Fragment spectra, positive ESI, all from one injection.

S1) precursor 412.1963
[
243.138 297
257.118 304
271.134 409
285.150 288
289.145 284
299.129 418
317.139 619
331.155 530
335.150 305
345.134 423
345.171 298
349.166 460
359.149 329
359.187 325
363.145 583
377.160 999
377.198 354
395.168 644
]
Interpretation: Likely formula C20H26O8 ([M+NH4]+, ion C20H30NO8+). Retention 410 s.
Assigned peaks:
- 377.160 = C20H25O7+ (H2O + NH3 lost)
- 363.145 = C19H23O7+ (CH7NO lost)
- 349.166 = C19H25O6+ (CH5NO2 lost)
- 345.134 = C19H21O6+ (CH9NO2 lost)
- 335.150 = C18H23O6+ (C2H7NO2 lost)
- 331.155 = C19H23O5+ (CH7NO3 lost)
- 317.139 = C18H21O5+ (C2H9NO3 lost)
- 299.129 = C18H19O4+ (C2H11NO4 lost)
- 289.145 = C17H21O4+ (C3H9NO4 lost)
- 285.150 = C18H21O3+ (C2H9NO5 lost)
- 271.134 = C17H19O3+ (C3H11NO5 lost)

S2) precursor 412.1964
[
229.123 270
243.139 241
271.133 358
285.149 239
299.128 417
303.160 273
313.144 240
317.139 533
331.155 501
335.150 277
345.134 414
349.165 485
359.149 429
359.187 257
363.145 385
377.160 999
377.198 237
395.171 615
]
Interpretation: Likely formula C20H26O8 ([M+NH4]+, ion C20H30NO8+). Retention 386 s.
Assigned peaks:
- 395.171 = C20H27O8+ (NH3 lost)
- 377.160 = C20H25O7+ (H2O + NH3 lost)
- 363.145 = C19H23O7+ (CH7NO lost)
- 349.165 = C19H25O6+ (CH5NO2 lost)
- 345.134 = C19H21O6+ (CH9NO2 lost)
- 335.150 = C18H23O6+ (C2H7NO2 lost)
- 331.155 = C19H23O5+ (CH7NO3 lost)
- 317.139 = C18H21O5+ (C2H9NO3 lost)
- 313.144 = C19H21O4+ (CH9NO4 lost)
- 303.160 = C18H23O4+ (C2H7NO4 lost)
- 299.128 = C18H19O4+ (C2H11NO4 lost)
- 285.149 = C18H21O3+ (C2H9NO5 lost)
- 271.133 = C17H19O3+ (C3H11NO5 lost)
- 243.139 = C16H19O2+ (C4H11NO6 lost)
- 229.123 = C15H17O2+ (C5H13NO6 lost)

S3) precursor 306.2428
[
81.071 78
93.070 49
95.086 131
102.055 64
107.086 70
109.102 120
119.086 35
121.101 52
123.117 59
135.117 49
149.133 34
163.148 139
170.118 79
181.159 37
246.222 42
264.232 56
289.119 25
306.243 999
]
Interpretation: Composition C19H32NO2+; not identified further. Retention 397 s.
Assigned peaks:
- 306.243 = C19H32NO2+ (precursor)
- 246.222 = C17H28N+ (C2H4O2 lost)
- 181.159 = C12H21O+ (C7H11NO lost)
- 170.118 = C9H16NO2+ (C10H16 lost)
- 163.148 = C12H19+ (C7H13NO2 lost)
- 149.133 = C11H17+ (C8H15NO2 lost)
- 135.117 = C10H15+ (C9H17NO2 lost)
- 123.117 = C9H15+ (C10H17NO2 lost)
- 121.101 = C9H13+ (C10H19NO2 lost)
- 119.086 = C9H11+ (C10H21NO2 lost)
- 109.102 = C8H13+ (C11H19NO2 lost)
- 107.086 = C8H11+ (C11H21NO2 lost)
- 102.055 = C4H8NO2+
- 95.086 = C7H11+
- 93.070 = C7H9+
- 81.071 = C6H9+

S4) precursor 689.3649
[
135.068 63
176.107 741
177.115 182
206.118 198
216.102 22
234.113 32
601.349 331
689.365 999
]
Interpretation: Not annotated. Retention 384 s.

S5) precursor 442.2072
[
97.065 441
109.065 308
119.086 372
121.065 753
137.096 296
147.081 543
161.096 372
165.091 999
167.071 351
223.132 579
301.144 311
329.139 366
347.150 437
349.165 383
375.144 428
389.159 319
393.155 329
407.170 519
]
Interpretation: Likely formula C21H28O9 ([M+NH4]+, ion C21H32NO9+). Retention 394 s.
Structure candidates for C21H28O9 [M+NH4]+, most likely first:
- COC(C)=C1CC2(OC1=O)C1OC1C1(O)C3C(=O)OC(C(OC)C21C)C3(O)C(C)C (in silico): 0.05
- COC(=O)C12CC3(OC1(C)O2)C1OC1C1(O)C2C(=O)OC(C2C(C)C)C(OC)C31C (in silico): 0.05
- COC(C)=C1CC2(OC1=O)C1OC1C1(O)C3C(=O)OC(C3C(C)(C)O)C(OC)C21C: 0.04
- something else: 0.86
Assigned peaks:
- 393.155 = C20H25O8+ (CH7NO lost)
- 347.150 = C19H23O6+ (C2H9NO3 lost)
- 329.139 = C19H21O5+ (C2H11NO4 lost)
- 301.144 = C18H21O4+ (C3H11NO5 lost)
- 167.071 = C9H11O3+
- 165.091 = C10H13O2+
- 161.096 = C11H13O+
- 147.081 = C10H11O+
- 137.096 = C9H13O+
- 121.065 = C8H9O+
- 119.086 = C9H11+
- 109.065 = C7H9O+
- 97.065 = C6H9O+

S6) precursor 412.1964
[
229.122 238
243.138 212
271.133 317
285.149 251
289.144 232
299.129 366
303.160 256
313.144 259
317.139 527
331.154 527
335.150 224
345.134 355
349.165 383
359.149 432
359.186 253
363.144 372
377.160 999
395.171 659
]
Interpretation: Likely formula C20H26O8 ([M+NH4]+, ion C20H30NO8+). Retention 379 s.
Assigned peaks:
- 395.171 = C20H27O8+ (NH3 lost)
- 377.160 = C20H25O7+ (H2O + NH3 lost)
- 363.144 = C19H23O7+ (CH7NO lost)
- 349.165 = C19H25O6+ (CH5NO2 lost)
- 345.134 = C19H21O6+ (CH9NO2 lost)
- 335.150 = C18H23O6+ (C2H7NO2 lost)
- 331.154 = C19H23O5+ (CH7NO3 lost)
- 317.139 = C18H21O5+ (C2H9NO3 lost)
- 303.160 = C18H23O4+ (C2H7NO4 lost)
- 299.129 = C18H19O4+ (C2H11NO4 lost)
- 289.144 = C17H21O4+ (C3H9NO4 lost)
- 285.149 = C18H21O3+ (C2H9NO5 lost)
- 271.133 = C17H19O3+ (C3H11NO5 lost)
- 229.122 = C15H17O2+ (C5H13NO6 lost)

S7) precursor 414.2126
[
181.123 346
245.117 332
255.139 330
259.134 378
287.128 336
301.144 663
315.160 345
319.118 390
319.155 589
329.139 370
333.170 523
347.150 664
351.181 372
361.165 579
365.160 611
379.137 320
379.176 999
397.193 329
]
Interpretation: Likely formula C20H28O8 ([M+NH4]+, ion C20H32NO8+). Retention 398 s.
Assigned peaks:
- 379.176 = C20H27O7+ (H2O + NH3 lost)
- 365.160 = C19H25O7+ (CH7NO lost)
- 351.181 = C19H27O6+ (CH5NO2 lost)
- 347.150 = C19H23O6+ (CH9NO2 lost)
- 329.139 = C19H21O5+ (CH11NO3 lost)
- 319.155 = C18H23O5+ (C2H9NO3 lost)
- 315.160 = C19H23O4+ (CH9NO4 lost)
- 301.144 = C18H21O4+ (C2H11NO4 lost)
- 287.128 = C17H19O4+ (C3H13NO4 lost)
- 255.139 = C17H19O2+ (C3H13NO6 lost)
- 181.123 = C11H17O2+

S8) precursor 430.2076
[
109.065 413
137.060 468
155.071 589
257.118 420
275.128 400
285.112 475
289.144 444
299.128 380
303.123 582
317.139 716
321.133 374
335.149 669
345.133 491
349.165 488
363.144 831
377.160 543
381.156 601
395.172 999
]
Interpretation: Likely formula C20H28O9 ([M+NH4]+, ion C20H32NO9+). Retention 385 s.
Assigned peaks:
- 395.172 = C20H27O8+ (H2O + NH3 lost)
- 381.156 = C19H25O8+ (CH7NO lost)
- 317.139 = C18H21O5+ (C2H11NO4 lost)
- 303.123 = C17H19O5+ (C3H13NO4 lost)
- 299.128 = C18H19O4+ (C2H13NO5 lost)
- 285.112 = C17H17O4+ (C3H15NO5 lost)
- 155.071 = C8H11O3+
- 137.060 = C8H9O2+
- 109.065 = C7H9O+

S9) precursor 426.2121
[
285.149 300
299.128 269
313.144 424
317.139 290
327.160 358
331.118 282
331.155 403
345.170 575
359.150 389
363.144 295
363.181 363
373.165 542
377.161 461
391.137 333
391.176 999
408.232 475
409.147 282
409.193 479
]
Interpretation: Likely formula C21H28O8 ([M+NH4]+, ion C21H32NO8+). Retention 387 s.
Assigned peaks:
- 391.176 = C21H27O7+ (H2O + NH3 lost)
- 377.161 = C20H25O7+ (CH7NO lost)
- 363.181 = C20H27O6+ (CH5NO2 lost)
- 359.150 = C20H23O6+ (CH9NO2 lost)
- 345.170 = C20H25O5+ (CH7NO3 lost)
- 331.155 = C19H23O5+ (C2H9NO3 lost)
- 327.160 = C20H23O4+ (CH9NO4 lost)
- 317.139 = C18H21O5+ (C3H11NO3 lost)
- 313.144 = C19H21O4+ (C2H11NO4 lost)
- 299.128 = C18H19O4+ (C3H13NO4 lost)
- 285.149 = C18H21O3+ (C3H11NO5 lost)

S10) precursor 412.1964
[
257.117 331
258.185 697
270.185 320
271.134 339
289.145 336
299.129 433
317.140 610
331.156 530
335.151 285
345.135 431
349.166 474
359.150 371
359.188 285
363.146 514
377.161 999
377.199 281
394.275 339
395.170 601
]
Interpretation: Composition C20H30NO8+; not identified further. Retention 404 s.
Assigned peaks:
- 377.161 = C20H25O7+ (H2O + NH3 lost)
- 363.146 = C19H23O7+ (CH7NO lost)
- 359.150 = C20H23O6+ (2 H2O + NH3 lost)
- 349.166 = C19H25O6+ (CH5NO2 lost)
- 345.135 = C19H21O6+ (CH9NO2 lost)
- 335.151 = C18H23O6+ (C2H7NO2 lost)
- 331.156 = C19H23O5+ (CH7NO3 lost)
- 317.140 = C18H21O5+ (C2H9NO3 lost)
- 299.129 = C18H19O4+ (C2H11NO4 lost)
- 289.145 = C17H21O4+ (C3H9NO4 lost)
- 271.134 = C17H19O3+ (C3H11NO5 lost)
- 258.185 = C17H24NO+ (C3H6O7 lost)

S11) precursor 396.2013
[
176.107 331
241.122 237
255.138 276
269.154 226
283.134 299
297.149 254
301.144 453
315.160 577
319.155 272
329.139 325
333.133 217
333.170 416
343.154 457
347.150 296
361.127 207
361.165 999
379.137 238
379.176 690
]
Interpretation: Composition C20H30NO7+; not identified further. Retention 404 s.
Assigned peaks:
- 379.176 = C20H27O7+ (NH3 lost)
- 361.165 = C20H25O6+ (H2O + NH3 lost)
- 347.150 = C19H23O6+ (CH7NO lost)
- 333.170 = C19H25O5+ (CH5NO2 lost)
- 329.139 = C19H21O5+ (CH9NO2 lost)
- 319.155 = C18H23O5+ (C2H7NO2 lost)
- 315.160 = C19H23O4+ (CH7NO3 lost)
- 301.144 = C18H21O4+ (C2H9NO3 lost)
- 297.149 = C19H21O3+ (CH9NO4 lost)
- 283.134 = C18H19O3+ (C2H11NO4 lost)
- 269.154 = C18H21O2+ (C2H9NO5 lost)
- 176.107 = C11H14NO+

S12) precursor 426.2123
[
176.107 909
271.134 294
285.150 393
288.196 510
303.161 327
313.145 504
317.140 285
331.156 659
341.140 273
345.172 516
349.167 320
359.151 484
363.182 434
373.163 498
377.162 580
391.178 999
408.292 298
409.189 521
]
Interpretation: Composition C21H32NO8+; not identified further. Retention 413 s.
Assigned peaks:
- 391.178 = C21H27O7+ (H2O + NH3 lost)
- 363.182 = C20H27O6+ (CH5NO2 lost)
- 359.151 = C20H23O6+ (CH9NO2 lost)
- 349.167 = C19H25O6+ (C2H7NO2 lost)
- 345.172 = C20H25O5+ (CH7NO3 lost)
- 341.140 = C20H21O5+ (CH11NO3 lost)
- 331.156 = C19H23O5+ (C2H9NO3 lost)
- 317.140 = C18H21O5+ (C3H11NO3 lost)
- 313.145 = C19H21O4+ (C2H11NO4 lost)
- 303.161 = C18H23O4+ (C3H9NO4 lost)
- 285.150 = C18H21O3+ (C3H11NO5 lost)
- 176.107 = C11H14NO+

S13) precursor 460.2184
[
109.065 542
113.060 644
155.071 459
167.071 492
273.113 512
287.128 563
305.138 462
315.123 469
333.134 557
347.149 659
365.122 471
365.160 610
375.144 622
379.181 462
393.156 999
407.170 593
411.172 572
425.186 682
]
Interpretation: Likely formula C21H30O10 ([M+NH4]+, ion C21H34NO10+). Retention 376 s.
Assigned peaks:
- 393.156 = C20H25O8+ (CH9NO2 lost)
- 365.160 = C19H25O7+ (C2H9NO3 lost)
- 315.123 = C18H19O5+ (C3H15NO5 lost)
- 167.071 = C9H11O3+
- 155.071 = C8H11O3+
- 113.060 = C6H9O2+
- 109.065 = C7H9O+

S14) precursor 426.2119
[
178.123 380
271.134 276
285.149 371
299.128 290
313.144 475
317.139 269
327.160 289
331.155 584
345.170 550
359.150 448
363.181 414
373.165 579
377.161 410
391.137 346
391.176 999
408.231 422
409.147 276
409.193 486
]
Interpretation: Composition C21H32NO8+; not identified further. Retention 393 s.
Assigned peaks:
- 391.176 = C21H27O7+ (H2O + NH3 lost)
- 377.161 = C20H25O7+ (CH7NO lost)
- 373.165 = C21H25O6+ (2 H2O + NH3 lost)
- 363.181 = C20H27O6+ (CH5NO2 lost)
- 359.150 = C20H23O6+ (CH9NO2 lost)
- 345.170 = C20H25O5+ (CH7NO3 lost)
- 331.155 = C19H23O5+ (C2H9NO3 lost)
- 327.160 = C20H23O4+ (CH9NO4 lost)
- 317.139 = C18H21O5+ (C3H11NO3 lost)
- 313.144 = C19H21O4+ (C2H11NO4 lost)
- 299.128 = C18H19O4+ (C3H13NO4 lost)
- 285.149 = C18H21O3+ (C3H11NO5 lost)
- 178.123 = C11H16NO+

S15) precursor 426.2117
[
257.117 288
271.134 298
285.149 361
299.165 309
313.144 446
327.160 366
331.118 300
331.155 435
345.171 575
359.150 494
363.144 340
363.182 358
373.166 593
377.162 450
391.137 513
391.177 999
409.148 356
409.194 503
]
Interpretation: Likely formula C21H28O8 ([M+NH4]+, ion C21H32NO8+). Retention 375 s.
Assigned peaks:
- 391.177 = C21H27O7+ (H2O + NH3 lost)
- 377.162 = C20H25O7+ (CH7NO lost)
- 373.166 = C21H25O6+ (2 H2O + NH3 lost)
- 363.182 = C20H27O6+ (CH5NO2 lost)
- 359.150 = C20H23O6+ (CH9NO2 lost)
- 345.171 = C20H25O5+ (CH7NO3 lost)
- 331.155 = C19H23O5+ (C2H9NO3 lost)
- 331.118 = C18H19O6+ (C3H13NO2 lost)
- 327.160 = C20H23O4+ (CH9NO4 lost)
- 313.144 = C19H21O4+ (C2H11NO4 lost)
- 299.165 = C19H23O3+ (C2H9NO5 lost)
- 285.149 = C18H21O3+ (C3H11NO5 lost)

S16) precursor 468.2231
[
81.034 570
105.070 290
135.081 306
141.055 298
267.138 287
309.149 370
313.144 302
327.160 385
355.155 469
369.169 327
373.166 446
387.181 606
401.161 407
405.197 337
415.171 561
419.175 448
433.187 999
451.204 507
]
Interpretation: Likely formula C23H30O9 ([M+NH4]+, ion C23H34NO9+). Retention 394 s.
Assigned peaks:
- 433.187 = C23H29O8+ (H2O + NH3 lost)
- 401.161 = C22H25O7+ (CH9NO2 lost)
- 373.166 = C21H25O6+ (C2H9NO3 lost)
- 355.155 = C21H23O5+ (C2H11NO4 lost)
- 327.160 = C20H23O4+ (C3H11NO5 lost)
- 309.149 = C20H21O3+ (C3H13NO6 lost)
- 141.055 = C7H9O3+
- 135.081 = C9H11O+
- 105.070 = C8H9+
- 81.034 = C5H5O+

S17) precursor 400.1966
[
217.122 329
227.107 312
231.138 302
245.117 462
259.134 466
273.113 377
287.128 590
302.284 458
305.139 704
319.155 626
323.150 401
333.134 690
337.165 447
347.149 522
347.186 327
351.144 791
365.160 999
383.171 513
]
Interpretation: Likely formula C19H26O8 ([M+NH4]+, ion C19H30NO8+). Retention 405 s.
Assigned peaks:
- 383.171 = C19H27O8+ (NH3 lost)
- 365.160 = C19H25O7+ (H2O + NH3 lost)
- 351.144 = C18H23O7+ (CH7NO lost)
- 323.150 = C17H23O6+ (C2H7NO2 lost)
- 319.155 = C18H23O5+ (CH7NO3 lost)
- 305.139 = C17H21O5+ (C2H9NO3 lost)
- 287.128 = C17H19O4+ (C2H11NO4 lost)
- 273.113 = C16H17O4+ (C3H13NO4 lost)
- 259.134 = C16H19O3+ (C3H11NO5 lost)
- 231.138 = C15H19O2+ (C4H11NO6 lost)
- 217.122 = C14H17O2+ (C5H13NO6 lost)

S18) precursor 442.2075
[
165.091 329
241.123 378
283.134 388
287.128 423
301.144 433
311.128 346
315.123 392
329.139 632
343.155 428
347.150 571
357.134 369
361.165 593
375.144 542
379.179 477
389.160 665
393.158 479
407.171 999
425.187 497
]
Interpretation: Likely formula C21H28O9 ([M+NH4]+, ion C21H32NO9+). Retention 370 s.
Assigned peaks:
- 407.171 = C21H27O8+ (H2O + NH3 lost)
- 389.160 = C21H25O7+ (2 H2O + NH3 lost)
- 375.144 = C20H23O7+ (CH9NO2 lost)
- 357.134 = C20H21O6+ (CH11NO3 lost)
- 347.150 = C19H23O6+ (C2H9NO3 lost)
- 343.155 = C20H23O5+ (CH9NO4 lost)
- 329.139 = C19H21O5+ (C2H11NO4 lost)
- 315.123 = C18H19O5+ (C3H13NO4 lost)
- 311.128 = C19H19O4+ (C2H13NO5 lost)
- 301.144 = C18H21O4+ (C3H11NO5 lost)
- 283.134 = C18H19O3+ (C3H13NO6 lost)
- 241.123 = C16H17O2+
- 165.091 = C10H13O2+

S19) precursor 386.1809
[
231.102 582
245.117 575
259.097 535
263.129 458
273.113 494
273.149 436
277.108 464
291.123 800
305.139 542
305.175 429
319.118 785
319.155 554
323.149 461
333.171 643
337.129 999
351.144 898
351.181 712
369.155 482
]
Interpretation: Likely formula C18H24O8 ([M+NH4]+, ion C18H28NO8+). Retention 404 s.
Assigned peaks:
- 337.129 = C17H21O7+ (CH7NO lost)
- 319.118 = C17H19O6+ (CH9NO2 lost)
- 305.139 = C17H21O5+ (CH7NO3 lost)
- 291.123 = C16H19O5+ (C2H9NO3 lost)
- 277.108 = C15H17O5+ (C3H11NO3 lost)
- 273.149 = C17H21O3+ (CH7NO5 lost)
- 273.113 = C16H17O4+ (C2H11NO4 lost)
- 263.129 = C15H19O4+ (C3H9NO4 lost)
- 259.097 = C15H15O4+ (C3H13NO4 lost)

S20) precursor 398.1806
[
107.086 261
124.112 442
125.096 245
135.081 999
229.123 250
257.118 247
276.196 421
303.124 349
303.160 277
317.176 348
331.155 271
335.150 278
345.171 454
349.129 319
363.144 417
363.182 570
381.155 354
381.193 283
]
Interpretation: Composition C19H28NO8+; not identified further. Retention 408 s.
Assigned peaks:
- 349.129 = C18H21O7+ (CH7NO lost)
- 335.150 = C18H23O6+ (CH5NO2 lost)
- 303.160 = C18H23O4+ (CH5NO4 lost)
- 303.124 = C17H19O5+ (C2H9NO3 lost)
- 257.118 = C16H17O3+ (C3H11NO5 lost)
- 229.123 = C15H17O2+ (C4H11NO6 lost)
- 135.081 = C9H11O+
- 125.096 = C8H13O+
- 107.086 = C8H11+

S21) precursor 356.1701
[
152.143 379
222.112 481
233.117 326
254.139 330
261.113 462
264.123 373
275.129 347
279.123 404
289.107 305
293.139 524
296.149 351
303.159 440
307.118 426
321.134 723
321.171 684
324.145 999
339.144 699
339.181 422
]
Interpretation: Composition C17H26NO7+; not identified further. Retention 372 s.
Assigned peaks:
- 324.145 = C16H22NO6+ (CH4O lost)
- 307.118 = C16H19O6+ (CH7NO lost)
- 293.139 = C16H21O5+ (CH5NO2 lost)
- 289.107 = C16H17O5+ (CH9NO2 lost)
- 279.123 = C15H19O5+ (C2H7NO2 lost)
- 275.129 = C16H19O4+ (CH7NO3 lost)
- 261.113 = C15H17O4+ (C2H9NO3 lost)
- 254.139 = C13H20NO4+ (C4H6O3 lost)
- 222.112 = C12H16NO3+ (C5H10O4 lost)
- 152.143 = C10H18N+

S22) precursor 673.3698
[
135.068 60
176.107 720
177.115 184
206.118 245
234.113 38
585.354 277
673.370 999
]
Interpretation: Unassigned. Retention 413 s.

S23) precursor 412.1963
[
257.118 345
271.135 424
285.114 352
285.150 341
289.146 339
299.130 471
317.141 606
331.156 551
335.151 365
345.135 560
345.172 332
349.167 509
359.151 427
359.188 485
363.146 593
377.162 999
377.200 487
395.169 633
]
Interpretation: Likely formula C20H26O8 ([M+NH4]+, ion C20H30NO8+). Retention 416 s.
Assigned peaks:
- 377.162 = C20H25O7+ (H2O + NH3 lost)
- 363.146 = C19H23O7+ (CH7NO lost)
- 359.151 = C20H23O6+ (2 H2O + NH3 lost)
- 349.167 = C19H25O6+ (CH5NO2 lost)
- 345.135 = C19H21O6+ (CH9NO2 lost)
- 331.156 = C19H23O5+ (CH7NO3 lost)
- 317.141 = C18H21O5+ (C2H9NO3 lost)
- 299.130 = C18H19O4+ (C2H11NO4 lost)
- 289.146 = C17H21O4+ (C3H9NO4 lost)
- 285.150 = C18H21O3+ (C2H9NO5 lost)
- 285.114 = C17H17O4+ (C3H13NO4 lost)
- 271.135 = C17H19O3+ (C3H11NO5 lost)

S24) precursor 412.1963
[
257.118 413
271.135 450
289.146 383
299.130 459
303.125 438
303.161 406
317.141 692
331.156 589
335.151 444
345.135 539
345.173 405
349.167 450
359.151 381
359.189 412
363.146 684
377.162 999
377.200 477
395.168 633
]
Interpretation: Likely formula C20H26O8 ([M+NH4]+, ion C20H30NO8+). Retention 422 s.
Assigned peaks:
- 377.162 = C20H25O7+ (H2O + NH3 lost)
- 363.146 = C19H23O7+ (CH7NO lost)
- 359.151 = C20H23O6+ (2 H2O + NH3 lost)
- 349.167 = C19H25O6+ (CH5NO2 lost)
- 345.135 = C19H21O6+ (CH9NO2 lost)
- 335.151 = C18H23O6+ (C2H7NO2 lost)
- 331.156 = C19H23O5+ (CH7NO3 lost)
- 317.141 = C18H21O5+ (C2H9NO3 lost)
- 303.161 = C18H23O4+ (C2H7NO4 lost)
- 271.135 = C17H19O3+ (C3H11NO5 lost)

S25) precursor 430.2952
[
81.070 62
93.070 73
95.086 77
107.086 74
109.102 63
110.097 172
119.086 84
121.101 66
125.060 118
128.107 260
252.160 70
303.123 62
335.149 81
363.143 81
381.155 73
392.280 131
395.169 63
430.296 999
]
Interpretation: Composition C26H40NO4+; not identified further. Retention 415 s.
Assigned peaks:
- 430.296 = C26H40NO4+ (precursor)
- 252.160 = C14H22NO3+ (C12H18O lost)
- 128.107 = C7H14NO+
- 125.060 = C7H9O2+
- 121.101 = C9H13+
- 119.086 = C9H11+
- 110.097 = C7H12N+
- 109.102 = C8H13+
- 107.086 = C8H11+
- 95.086 = C7H11+
- 93.070 = C7H9+
- 81.070 = C6H9+

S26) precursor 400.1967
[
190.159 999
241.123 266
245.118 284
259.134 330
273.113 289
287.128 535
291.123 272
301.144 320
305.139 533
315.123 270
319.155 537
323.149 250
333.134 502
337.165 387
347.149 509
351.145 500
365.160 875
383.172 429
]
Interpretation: Composition C19H30NO8+; not identified further. Retention 380 s.
Assigned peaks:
- 383.172 = C19H27O8+ (NH3 lost)
- 365.160 = C19H25O7+ (H2O + NH3 lost)
- 351.145 = C18H23O7+ (CH7NO lost)
- 337.165 = C18H25O6+ (CH5NO2 lost)
- 333.134 = C18H21O6+ (CH9NO2 lost)
- 323.149 = C17H23O6+ (C2H7NO2 lost)
- 319.155 = C18H23O5+ (CH7NO3 lost)
- 315.123 = C18H19O5+ (CH11NO3 lost)
- 305.139 = C17H21O5+ (C2H9NO3 lost)
- 301.144 = C18H21O4+ (CH9NO4 lost)
- 291.123 = C16H19O5+ (C3H11NO3 lost)
- 287.128 = C17H19O4+ (C2H11NO4 lost)
- 273.113 = C16H17O4+ (C3H13NO4 lost)
- 259.134 = C16H19O3+ (C3H11NO5 lost)
- 241.123 = C16H17O2+ (C3H13NO6 lost)
- 190.159 = C13H20N+

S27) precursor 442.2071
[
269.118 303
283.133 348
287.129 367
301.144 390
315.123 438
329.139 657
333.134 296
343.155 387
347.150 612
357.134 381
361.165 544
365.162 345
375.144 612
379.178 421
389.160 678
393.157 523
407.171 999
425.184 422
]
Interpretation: Likely formula C21H28O9 ([M+NH4]+, ion C21H32NO9+). Retention 376 s.
Assigned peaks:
- 407.171 = C21H27O8+ (H2O + NH3 lost)
- 379.178 = C20H27O7+ (CH5NO2 lost)
- 365.162 = C19H25O7+ (C2H7NO2 lost)
- 361.165 = C20H25O6+ (CH7NO3 lost)
- 357.134 = C20H21O6+ (CH11NO3 lost)
- 347.150 = C19H23O6+ (C2H9NO3 lost)
- 343.155 = C20H23O5+ (CH9NO4 lost)
- 333.134 = C18H21O6+ (C3H11NO3 lost)
- 329.139 = C19H21O5+ (C2H11NO4 lost)
- 315.123 = C18H19O5+ (C3H13NO4 lost)
- 301.144 = C18H21O4+ (C3H11NO5 lost)
- 283.133 = C18H19O3+ (C3H13NO6 lost)

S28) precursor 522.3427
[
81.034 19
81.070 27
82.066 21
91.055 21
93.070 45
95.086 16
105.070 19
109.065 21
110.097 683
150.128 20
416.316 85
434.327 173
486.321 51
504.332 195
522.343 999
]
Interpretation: Composition C29H48NO7+; not identified further. Retention 416 s.
Assigned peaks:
- 522.343 = C29H48NO7+ (precursor)
- 110.097 = C7H12N+
- 93.070 = C7H9+

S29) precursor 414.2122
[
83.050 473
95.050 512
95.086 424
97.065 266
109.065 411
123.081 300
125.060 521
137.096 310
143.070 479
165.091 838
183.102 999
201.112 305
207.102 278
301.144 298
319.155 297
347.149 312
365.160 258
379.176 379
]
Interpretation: Composition C20H32NO8+; not identified further. Retention 416 s.
Assigned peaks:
- 379.176 = C20H27O7+ (H2O + NH3 lost)
- 365.160 = C19H25O7+ (CH7NO lost)
- 347.149 = C19H23O6+ (CH9NO2 lost)
- 319.155 = C18H23O5+ (C2H9NO3 lost)
- 207.102 = C12H15O3+
- 201.112 = C10H17O4+
- 183.102 = C10H15O3+
- 165.091 = C10H13O2+
- 143.070 = C7H11O3+
- 137.096 = C9H13O+
- 125.060 = C7H9O2+
- 123.081 = C8H11O+
- 109.065 = C7H9O+
- 97.065 = C6H9O+
- 95.086 = C7H11+
- 95.050 = C6H7O+
- 83.050 = C5H7O+

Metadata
Source given for the study: environmental samples
Acquired on: Q Exactive
Preparation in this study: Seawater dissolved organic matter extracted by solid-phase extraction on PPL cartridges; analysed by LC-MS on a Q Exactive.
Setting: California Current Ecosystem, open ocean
Material: seawater dissolved organic matter
Extract: solid-phase extraction, PPL cartridge
Project: Student Cruise 2020 California Current Ecosystem
Accession: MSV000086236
